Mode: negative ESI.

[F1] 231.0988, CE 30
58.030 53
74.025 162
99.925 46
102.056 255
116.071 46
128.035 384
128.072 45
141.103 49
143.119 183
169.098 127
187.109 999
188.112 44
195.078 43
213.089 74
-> Ion formula C9H15N2O5-; adduct and structure open. (p = 1.00). Retention time: 82 s.
Annotated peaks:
  213.089 C9H13N2O4- (loss of H2O)
  195.078 C9H11N2O3- (loss of 2 H2O)
  187.109 C8H15N2O3- (loss of CO2)
  169.098 C8H13N2O2- (loss of CH2O3)
  143.119 C7H15N2O- (loss of C2O4)
  141.103 C7H13N2O- (loss of C2H2O4)
  128.072 C6H10NO2-
  128.035 C5H6NO3-
  116.071 C5H10NO2-
  102.056 C4H8NO2-
  74.025 C2H4NO2-
  58.030 C2H4NO-

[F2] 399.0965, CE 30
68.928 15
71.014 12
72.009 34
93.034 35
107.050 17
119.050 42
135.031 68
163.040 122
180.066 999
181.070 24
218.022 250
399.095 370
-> No confident match or formula. Retention time: 81 s.

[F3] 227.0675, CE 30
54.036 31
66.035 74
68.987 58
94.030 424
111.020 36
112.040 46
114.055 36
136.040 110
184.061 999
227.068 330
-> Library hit: deoxyuridine; C9H12N2O5; [M-H]-; O=c1nc(O)ccn1C1CC(O)C(CO)O1. Retention time: 83 s.
Annotated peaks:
  227.068 C9H11N2O5- precursor
  184.061 C8H10NO4- (loss of HNCO)
  136.040 C7H6NO2- (loss of C2H5NO3)
  112.040 C5H6NO2-
  111.020 C4H3N2O2- (*n1ccc(O)nc1=O)
  94.030 C5H4NO-
  66.035 C4H4N-

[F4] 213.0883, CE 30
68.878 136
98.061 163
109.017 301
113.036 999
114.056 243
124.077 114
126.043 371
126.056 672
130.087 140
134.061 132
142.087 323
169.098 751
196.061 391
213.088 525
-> Ion C9H13N2O4-, likely [M-H]- of C9H14N2O4; structure open. (p = 0.86). Retention time: 92 s.
Annotated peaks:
  213.088 C9H13N2O4- precursor
  196.061 C9H10NO4- (loss of NH3)
  169.098 C8H13N2O2- (loss of CO2)
  142.087 C7H12NO2- (loss of C2HNO2)
  134.061 C8H8NO- (loss of CH5NO3)
  130.087 C6H12NO2- (loss of C3HNO2)
  126.056 C6H8NO2- (loss of C3H5NO2)
  126.043 C5H6N2O2-•
  124.077 C7H10NO- (loss of C2H3NO3)
  114.056 C5H8NO2- (loss of C4H5NO2)
  113.036 C4H5N2O2-
  109.017 C5H3NO2-•
  98.061 C5H8NO-
Possible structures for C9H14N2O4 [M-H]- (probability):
  CC(C)C(C(=O)O)N1C(=O)CC(N)C1=O (in silico) (0.11)
  Cairomycin A, CC(C)C1NC(=O)C(CC(=O)O)NC1=O (0.09)
  CC(C)C(NC(=O)C=CC(N)=O)C(=O)O (in silico) (0.04)
  other (0.76)

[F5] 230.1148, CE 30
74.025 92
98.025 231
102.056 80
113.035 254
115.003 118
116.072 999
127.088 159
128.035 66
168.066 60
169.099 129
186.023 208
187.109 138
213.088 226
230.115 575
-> Ion formula C9H16N3O4-; adduct and structure open. (p = 1.00). Retention time: 85 s.
Annotated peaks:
  230.115 C9H16N3O4- precursor
  213.088 C9H13N2O4- (loss of NH3)
  187.109 C8H15N2O3- (loss of HNCO)
  169.099 C8H13N2O2- (loss of CH3NO2)
  168.066 C8H10NO3- (loss of CH6N2O)
  128.035 C5H6NO3-
  127.088 C6H11N2O-
  116.072 C5H10NO2-
  115.003 C4H3O4-
  113.035 C4H5N2O2-
  102.056 C4H8NO2-
  98.025 C4H4NO2-
  74.025 C2H4NO2-

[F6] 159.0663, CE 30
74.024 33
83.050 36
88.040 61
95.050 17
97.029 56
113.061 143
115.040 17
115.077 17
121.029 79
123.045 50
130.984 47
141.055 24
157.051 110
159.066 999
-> Ion formula C7H11O4-; adduct and structure open. (p = 1.00). Retention time: 80 s.
Annotated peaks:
  159.066 C7H11O4- precursor
  141.055 C7H9O3- (loss of H2O)
  123.045 C7H7O2- (loss of 2 H2O)
  115.077 C6H11O2- (loss of CO2)
  115.040 C5H7O3- (loss of C2H4O)
  113.061 C6H9O2- (loss of CH2O2)
  97.029 C5H5O2- (loss of C2H6O2)
  95.050 C6H7O- (loss of CH2O2 + H2O)
  83.050 C5H7O- (loss of C2H4O3)

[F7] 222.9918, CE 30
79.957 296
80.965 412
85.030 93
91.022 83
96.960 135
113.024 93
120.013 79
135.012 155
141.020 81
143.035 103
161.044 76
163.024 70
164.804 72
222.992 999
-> Ion formula probably C6H7O7S-. (p = 0.79). Retention time: 80 s.
Annotated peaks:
  222.992 C6H7O7S- precursor
  143.035 C6H7O4- (loss of SO3)
  141.020 C6H5O4- (loss of H2O3S)
  135.012 C4H7O3S- (loss of C2O4)
  113.024 C5H5O3-
  96.960 HO4S-
  91.022 C3H7OS-
  85.030 C4H5O2-
  80.965 HO3S-

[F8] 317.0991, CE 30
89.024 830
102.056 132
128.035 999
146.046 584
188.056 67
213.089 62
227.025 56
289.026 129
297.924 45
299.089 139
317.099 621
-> Ion C12H17N2O8-, likely [M-H]- of C12H18N2O8; structure open. (p = 0.95). Retention time: 90 s.
Annotated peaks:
  317.099 C12H17N2O8- precursor
  299.089 C12H15N2O7- (loss of H2O)
  188.056 C7H10NO5-
  146.046 C5H8NO4-
  128.035 C5H6NO3-
  102.056 C4H8NO2-
  89.024 C3H5O3-
Possible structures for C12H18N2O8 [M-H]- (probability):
  CC(=O)NC(CCC(=O)NC(CCC(=O)O)C(=O)O)C(=O)O (in silico) (0.14)
  CC(=O)NC(CCC(=O)O)C(=O)NC(CCC(=O)O)C(=O)O (0.09)
  other (0.77)

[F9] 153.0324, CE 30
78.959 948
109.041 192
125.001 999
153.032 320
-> Ion C4H10O4P-, likely [M-H]- of C4H11O4P; structure open. (p = 0.91). Retention time: 97 s.
Annotated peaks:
  153.032 C4H10O4P- precursor
  125.001 C2H6O4P- (loss of C2H4)
  78.959 O3P- (loss of C4H10O)
Possible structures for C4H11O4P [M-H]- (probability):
  Diethyl hydrogen phosphate, CCOP(=O)(O)OCC (0.19)
  other (0.81)

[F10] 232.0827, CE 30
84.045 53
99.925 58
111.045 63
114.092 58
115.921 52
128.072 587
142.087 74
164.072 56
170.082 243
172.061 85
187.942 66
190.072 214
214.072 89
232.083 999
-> Ion formula C9H14NO6-; adduct and structure open. (p = 1.00). Retention time: 87 s.
Annotated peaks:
  232.083 C9H14NO6- precursor
  214.072 C9H12NO5- (loss of H2O)
  190.072 C7H12NO5- (loss of C2H2O)
  172.061 C7H10NO4- (loss of C2H4O2)
  170.082 C8H12NO3- (loss of CH2O3)
  142.087 C7H12NO2- (loss of C2H2O4)
  128.072 C6H10NO2-
  114.092 C6H12NO-
  111.045 C6H7O2-
  84.045 C4H6NO-

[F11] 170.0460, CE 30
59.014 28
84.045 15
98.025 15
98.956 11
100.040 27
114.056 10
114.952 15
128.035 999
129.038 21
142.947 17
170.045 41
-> Ion formula C7H8NO4-; adduct and structure open. Possibly formed in the source. (p = 1.00). Retention time: 79 s.
Annotated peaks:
  170.045 C7H8NO4- precursor
  128.035 C5H6NO3- (loss of C2H2O)

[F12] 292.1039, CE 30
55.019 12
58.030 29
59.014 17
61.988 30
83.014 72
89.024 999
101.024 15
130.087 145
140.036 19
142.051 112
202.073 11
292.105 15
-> Ion formula C11H18NO8-; adduct and structure open. (p = 1.00). Retention time: 87 s.
Annotated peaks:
  292.105 C11H18NO8- precursor
  142.051 C6H8NO3-
  130.087 C6H12NO2-
  89.024 C3H5O3-
  83.014 C4H3O2-

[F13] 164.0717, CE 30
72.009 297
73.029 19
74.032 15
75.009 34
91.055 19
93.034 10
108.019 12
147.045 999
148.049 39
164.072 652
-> Ion formula C9H10NO2-; adduct and structure open. (p = 1.00). Retention time: 60 s.
Annotated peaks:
  164.072 C9H10NO2- precursor
  147.045 C9H7O2- (loss of NH3)
  72.009 C2H2NO2- (loss of C7H8)

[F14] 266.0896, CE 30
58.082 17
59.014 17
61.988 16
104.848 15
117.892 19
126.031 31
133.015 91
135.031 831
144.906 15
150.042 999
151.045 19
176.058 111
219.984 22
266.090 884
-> Ion formula C10H12N5O4-; adduct and structure open. Class: Purine nucleosides. (p = 1.00). Retention time: 93 s.
Annotated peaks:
  266.090 C10H12N5O4- precursor
  176.058 C7H6N5O- (loss of C3H6O3)
  150.042 C5H4N5O-
  135.031 C5H3N4O-

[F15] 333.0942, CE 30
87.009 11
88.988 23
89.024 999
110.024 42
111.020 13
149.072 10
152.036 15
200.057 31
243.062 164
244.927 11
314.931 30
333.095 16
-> Ion formula probably C12H17N2O9-. (p = 0.60). Retention time: 77 s.
Annotated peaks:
  333.095 C12H17N2O9- precursor
  243.062 C9H11N2O6- (loss of C3H6O3)
  110.024 C5H4NO2-
  89.024 C3H5O3-

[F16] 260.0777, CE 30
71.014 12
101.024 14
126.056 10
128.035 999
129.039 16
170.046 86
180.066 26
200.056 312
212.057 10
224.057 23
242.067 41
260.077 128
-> Ion formula C10H14NO7-; adduct and structure open. (p = 1.00). Retention time: 77 s.
Annotated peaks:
  260.077 C10H14NO7- precursor
  242.067 C10H12NO6- (loss of H2O)
  200.056 C8H10NO5- (loss of C2H4O2)
  170.046 C7H8NO4- (loss of C3H6O3)
  128.035 C5H6NO3-

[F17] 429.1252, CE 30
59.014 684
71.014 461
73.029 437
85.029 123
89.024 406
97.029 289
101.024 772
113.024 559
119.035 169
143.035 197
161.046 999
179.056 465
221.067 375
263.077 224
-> Ion formula C15H25O14-; adduct and structure open. Class: Organooxygen compounds. (p = 0.99). Retention time: 76 s.
Annotated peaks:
  263.077 C10H15O8-
  221.067 C8H13O7-
  179.056 C6H11O6-
  161.046 C6H9O5-
  143.035 C6H7O4-
  119.035 C4H7O4-
  113.024 C5H5O3-
  101.024 C4H5O3-
  97.029 C5H5O2-
  89.024 C3H5O3-
  85.029 C4H5O2-
  73.029 C3H5O2-
  71.014 C3H3O2-
  59.014 C2H3O2-

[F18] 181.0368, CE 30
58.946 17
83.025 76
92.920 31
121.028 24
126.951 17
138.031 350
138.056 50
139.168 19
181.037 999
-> Ion formula C6H5N4O3-; adduct and structure open. Class: Imidazopyrimidines. (p = 1.00). Retention time: 114 s.
Annotated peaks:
  181.037 C6H5N4O3- precursor
  138.031 C5H4N3O2- (loss of HNCO)
  83.025 C3H3N2O- (loss of C3H2N2O2)

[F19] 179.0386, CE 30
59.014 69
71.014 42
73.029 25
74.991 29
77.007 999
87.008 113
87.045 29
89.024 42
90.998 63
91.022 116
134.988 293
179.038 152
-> Ion C6H11O4S-, likely [M-H]- of C6H12O4S; structure open. (p = 0.98). Retention time: 132 s.
Annotated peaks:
  179.038 C6H11O4S- precursor
  91.022 C3H7OS- (loss of C3H4O3)
  89.024 C3H5O3- (loss of C3H6OS)
  87.008 C3H3O3- (loss of C3H8OS)
  77.007 C2H5OS-
  71.014 C3H3O2-
  59.014 C2H3O2-
Possible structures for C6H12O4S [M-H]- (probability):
  2-hydroxy-3-(2-hydroxyethylsulfanyl)-2-methylpropanoic acid, CC(O)(CSCCO)C(=O)O (0.14)
  2-hydroxy-4-(2-hydroxyethylsulfanyl)butanoic acid, O=C(O)C(O)CCSCCO (0.12)
  O=C(O)C(O)CSCCCO (in silico) (0.05)
  other (0.69)

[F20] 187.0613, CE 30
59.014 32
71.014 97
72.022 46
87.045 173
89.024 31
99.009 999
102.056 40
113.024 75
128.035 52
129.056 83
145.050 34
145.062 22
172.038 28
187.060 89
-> Ion C8H11O5-, likely [M-H]- of C8H12O5; structure open. (p = 0.98). Retention time: 76 s.
Annotated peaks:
  187.060 C8H11O5- precursor
  129.056 C6H9O3- (loss of C2H2O2)
  113.024 C5H5O3- (loss of C3H6O2)
  99.009 C4H3O3- (loss of C4H8O2)
  87.045 C4H7O2-
  71.014 C3H3O2-

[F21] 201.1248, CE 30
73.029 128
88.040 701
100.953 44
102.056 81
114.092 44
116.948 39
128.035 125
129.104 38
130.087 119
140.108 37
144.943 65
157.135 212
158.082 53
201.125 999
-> Ion C9H17N2O3-, likely [M-H]- of C9H18N2O3; structure open. (p = 0.95). Retention time: 116 s.
Annotated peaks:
  201.125 C9H17N2O3- precursor
  158.082 C7H12NO3- (loss of C2H5N)
  157.135 C8H17N2O- (loss of CO2)
  140.108 C8H14NO- (loss of CH3NO2)
  130.087 C6H12NO2- (loss of C3H5NO)
  129.104 C6H13N2O- (loss of C3H4O2)
  128.035 C5H6NO3- (loss of C4H11N)
  114.092 C6H12NO- (loss of C3H5NO2)
  102.056 C4H8NO2- (loss of C5H9NO)
  88.040 C3H6NO2-
  73.029 C3H5O2-

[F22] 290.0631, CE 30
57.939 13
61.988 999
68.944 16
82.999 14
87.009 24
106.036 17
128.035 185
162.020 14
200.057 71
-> Level 4: C9H12N3O8-. Retention time: 84 s.
Annotated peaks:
  200.057 C8H10NO5- (loss of CH2N2O3)
  128.035 C5H6NO3-

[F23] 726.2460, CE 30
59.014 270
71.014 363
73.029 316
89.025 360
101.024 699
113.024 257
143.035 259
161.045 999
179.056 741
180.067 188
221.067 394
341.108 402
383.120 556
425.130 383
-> Ion C29H44NO20-; neutral C29H45NO20, RDBE 8; structure open. Retention time: 80 s.
Annotated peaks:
  425.130 C16H25O13-
  383.120 C14H23O12-
  341.108 C12H21O11-
  221.067 C8H13O7-
  180.067 C9H10NO3-
  179.056 C6H11O6-
  161.045 C6H9O5-
  143.035 C6H7O4-
  113.024 C5H5O3-
  101.024 C4H5O3-
  89.025 C3H5O3-
  73.029 C3H5O2-
  71.014 C3H3O2-
  59.014 C2H3O2-

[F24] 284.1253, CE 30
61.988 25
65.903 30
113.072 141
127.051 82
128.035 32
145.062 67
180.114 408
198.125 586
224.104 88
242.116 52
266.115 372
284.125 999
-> Ion formula C12H18N3O5-; adduct and structure open. (p = 1.00). Retention time: 124 s.
Annotated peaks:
  284.125 C12H18N3O5- precursor
  266.115 C12H16N3O4- (loss of H2O)
  224.104 C10H14N3O3- (loss of C2H4O2)
  198.125 C9H16N3O2- (loss of C3H2O3)
  180.114 C9H14N3O-
  145.062 C5H9N2O3-
  128.035 C5H6NO3-
  127.051 C5H7N2O2-
  113.072 C5H9N2O-

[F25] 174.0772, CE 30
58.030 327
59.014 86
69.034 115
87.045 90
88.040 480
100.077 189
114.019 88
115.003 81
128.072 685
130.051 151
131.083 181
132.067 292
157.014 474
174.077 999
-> Ion formula C7H12NO4-; adduct and structure open. (p = 0.98). Retention time: 83 s.
Annotated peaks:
  174.077 C7H12NO4- precursor
  132.067 C5H10NO3- (loss of C2H2O)
  130.051 C5H8NO3- (loss of C2H4O)
  128.072 C6H10NO2- (loss of CH2O2)
  115.003 C4H3O4- (loss of C3H9N)
  114.019 C4H4NO3- (loss of C3H8O)
  100.077 C5H10NO- (loss of C2H2O3)
  88.040 C3H6NO2- (loss of C4H6O2)
  87.045 C4H7O2- (loss of C3H5NO2)
  69.034 C4H5O-
  59.014 C2H3O2-
  58.030 C2H4NO-

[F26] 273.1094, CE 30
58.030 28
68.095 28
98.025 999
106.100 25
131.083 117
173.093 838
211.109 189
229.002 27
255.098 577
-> Ion C11H17N2O6-, likely [M-H]- of C11H18N2O6; structure open. (p = 1.00). Retention time: 113 s.
Annotated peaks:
  255.098 C11H15N2O5- (loss of H2O)
  211.109 C10H15N2O3- (loss of CH2O3)
  173.093 C7H13N2O3-
  131.083 C5H11N2O2-
  98.025 C4H4NO2-
Possible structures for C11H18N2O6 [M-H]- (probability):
  CC(=O)NCCCC(NC(=O)CCC(=O)O)C(=O)O (in silico) (0.06)
  CC(=O)NC(CCCNC(=O)CCC(=O)O)C(=O)O (in silico) (0.05)
  other (0.89)

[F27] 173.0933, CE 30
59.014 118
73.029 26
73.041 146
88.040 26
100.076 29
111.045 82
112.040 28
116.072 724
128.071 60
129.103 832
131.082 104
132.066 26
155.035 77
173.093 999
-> Ion formula C7H13N2O3-; adduct and structure open. (p = 1.00). Retention time: 86 s.
Annotated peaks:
  173.093 C7H13N2O3- precursor
  131.082 C5H11N2O2- (loss of C2H2O)
  129.103 C6H13N2O- (loss of CO2)
  128.071 C6H10NO2- (loss of CH3NO)
  116.072 C5H10NO2- (loss of C2H3NO)
  111.045 C6H7O2- (loss of CH6N2O)
  73.041 C2H5N2O-
  59.014 C2H3O2-

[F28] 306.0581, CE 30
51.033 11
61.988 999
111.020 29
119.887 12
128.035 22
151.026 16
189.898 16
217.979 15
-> Level 4: C9H12N3O9-. Retention time: 78 s.

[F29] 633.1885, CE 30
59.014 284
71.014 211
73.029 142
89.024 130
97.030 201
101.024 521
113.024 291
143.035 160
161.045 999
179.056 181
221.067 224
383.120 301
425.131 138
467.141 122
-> Ion formula C23H37O20-; adduct and structure open. (p = 0.98). Retention time: 96 s.
Annotated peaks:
  467.141 C18H27O14-
  425.131 C16H25O13-
  383.120 C14H23O12-
  221.067 C8H13O7-
  179.056 C6H11O6-
  161.045 C6H9O5-
  143.035 C6H7O4-
  113.024 C5H5O3-
  101.024 C4H5O3-
  97.030 C5H5O2-
  89.024 C3H5O3-
  73.029 C3H5O2-
  71.014 C3H3O2-
  59.014 C2H3O2-

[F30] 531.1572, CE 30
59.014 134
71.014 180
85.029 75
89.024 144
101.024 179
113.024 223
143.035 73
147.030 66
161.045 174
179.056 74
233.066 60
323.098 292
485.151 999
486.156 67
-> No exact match. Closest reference: Melezitose, OCC1OC(OC2C(O)C(CO)OC2(CO)OC2OC(CO)C(O)C(O)C2O)C(O)C(O)C1O ([M+HCOO]- 549.1672), shifted by -18.0106 (-H2O). Ion formula C19H31O17-. Treat the relationship as a lead only. Retention time: 76 s.
Annotated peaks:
  485.151 C18H29O15- (loss of CH2O2)
  323.098 C12H19O10-
  179.056 C6H11O6-
  161.045 C6H9O5-
  143.035 C6H7O4-
  113.024 C5H5O3-
  101.024 C4H5O3-
  89.024 C3H5O3-
  85.029 C4H5O2-
  71.014 C3H3O2-
  59.014 C2H3O2-

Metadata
MS platform: Thermo Scientific Q Exactive Plus
